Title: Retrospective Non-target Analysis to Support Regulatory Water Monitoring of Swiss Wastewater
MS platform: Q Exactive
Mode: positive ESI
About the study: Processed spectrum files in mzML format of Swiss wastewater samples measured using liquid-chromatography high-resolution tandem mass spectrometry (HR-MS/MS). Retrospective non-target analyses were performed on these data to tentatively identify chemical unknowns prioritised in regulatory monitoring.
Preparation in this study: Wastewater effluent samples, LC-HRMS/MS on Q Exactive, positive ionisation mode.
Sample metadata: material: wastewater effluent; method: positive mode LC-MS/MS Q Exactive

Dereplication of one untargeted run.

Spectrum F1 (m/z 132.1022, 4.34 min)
62.0603;9 C2H8NO+
70.0655;8 C4H8N+
72.0446;16 C3H6NO+
86.0089;31
86.0602;13 C4H8NO+
86.0965;25 C5H12N+
86.9557;6
86.9930;5
87.9593;7
88.0757;10 C4H10NO+
90.0553;25 C3H8NO2+
100.0247;7
100.0759;100 C5H10NO+
104.0195;75
105.0039;10
114.0039;16
114.0553;11
114.0915;16 C6H12NO+
115.0755;10 C6H11O2+
115.0949;6
122.0301;30
132.1021;74 C6H14NO2+ (precursor)
Which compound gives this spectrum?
Ion C6H14NO2+, likely [M+H]+ of C6H13NO2; structure open.

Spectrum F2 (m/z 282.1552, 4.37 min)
59.0495;100 C3H7O+
77.0236;16 C2H5O3+
87.9508;3
89.0524;3
103.0389;3
103.0755;14 C5H11O2+
117.0549;45 C5H9O3+
127.0753;4
130.9658;3
131.0706;41 C6H11O3+
135.0652;10 C5H11O4+
136.0619;8
171.1351;3
171.1506;3
172.0254;3
Identity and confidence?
Ion C11H24NO7+, likely [M+NH4]+ of C11H20O7; structure open.

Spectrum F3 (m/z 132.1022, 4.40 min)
58.0655;7 C3H8N+
62.0602;11 C2H8NO+
70.0653;8 C4H8N+
72.0444;9 C3H6NO+
86.0089;25
86.0601;9 C4H8NO+
86.0967;41 C5H12N+
86.9556;6
86.9931;5
87.9592;5
88.0757;8 C4H10NO+
90.0551;27 C3H8NO2+
100.0760;100 C5H10NO+
104.0196;67
105.0037;5
114.0038;10
114.0552;11
114.0915;18 C6H12NO+
115.0754;8 C6H11O2+
118.0351;8
122.0303;19
132.1022;59 C6H14NO2+ (precursor)
Identity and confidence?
Ion C6H14NO2+, likely [M+H]+ of C6H13NO2; structure open.

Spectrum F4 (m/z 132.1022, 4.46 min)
62.0604;11 C2H8NO+
69.0702;5 C5H9+
72.0446;16 C3H6NO+
86.0087;26
86.0602;8 C4H8NO+
86.0966;50 C5H12N+
86.9560;9
87.0442;5 C4H7O2+
87.9593;5
88.0758;10 C4H10NO+
90.0552;18 C3H8NO2+
100.0760;100 C5H10NO+
104.0195;80
105.0037;9
114.0039;12
114.0555;14
114.0916;23 C6H12NO+
115.0757;7 C6H11O2+
115.0951;6
118.0352;7
122.0301;22
132.1024;67 C6H14NO2+ (precursor)
Which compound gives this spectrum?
Ion C6H14NO2+, likely [M+H]+ of C6H13NO2; structure open.

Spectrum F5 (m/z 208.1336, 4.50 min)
72.8747;7
74.0488;7
146.0718;24
149.0599;100 C9H9O2+
162.0923;10 C10H12NO+
164.0051;22
190.0869;14
208.1344;41 C12H18NO2+ (precursor)
Which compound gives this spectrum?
The ion is C12H18NO2+.

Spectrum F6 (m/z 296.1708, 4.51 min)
56.0499;3
59.0494;3
70.0653;15 C4H8N+
88.0758;8 C4H10NO+
89.0599;4
100.0758;16 C5H10NO+
102.0552;3
102.0916;3
114.0914;7 C6H12NO+
128.0710;31 C6H10NO2+
132.1023;18 C6H14NO2+
144.1021;7 C7H14NO2+
146.1176;7 C7H16NO2+
162.1128;50 C7H16NO3+
176.1284;19 C8H18NO3+
188.1288;13 C9H18NO3+
190.1078;100 C8H16NO4+
206.1391;19 C9H20NO4+
234.1343;35 C10H20NO5+
250.1654;66 C11H24NO5+
278.1616;3
296.1719;26 C12H26NO7+ (precursor)
Which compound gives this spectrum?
Ion C12H26NO7+, likely [M+H]+ of C12H25NO7; structure open.
Possible structures for C12H25NO7 [M+H]+ (probability): O=C(O)CN(CCOCCO)CCOCCOCCO (in silico) 0.17 | something else 0.83

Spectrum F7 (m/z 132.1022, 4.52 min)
58.0656;5 C3H8N+
62.0605;9 C2H8NO+
69.0703;7 C5H9+
70.0655;11 C4H8N+
72.0447;13 C3H6NO+
72.0811;5 C4H10N+
86.0092;20
86.0605;10 C4H8NO+
86.0967;42 C5H12N+
86.9560;5
87.9594;8
88.0762;8 C4H10NO+
90.0551;23 C3H8NO2+
100.0760;100 C5H10NO+
104.0195;61
105.0037;8
114.0041;9
114.0555;12
114.0917;21 C6H12NO+
115.0759;9 C6H11O2+
122.0304;22
132.1023;62 C6H14NO2+ (precursor)
Which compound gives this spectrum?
Ion C6H14NO2+, likely [M+H]+ of C6H13NO2; structure open.

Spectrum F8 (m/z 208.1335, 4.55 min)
52.9575;6
58.0655;8 C3H8N+
59.0492;9 C3H7O+
62.0000;7
107.0493;9 C7H7O+
133.0656;8 C9H9O+
146.0717;9
146.1174;12
149.0601;100 C9H9O2+
151.0758;17 C9H11O2+
164.0054;9
185.0647;8
190.0872;14
208.1344;47 C12H18NO2+ (precursor)
Best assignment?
The ion is C12H18NO2+.
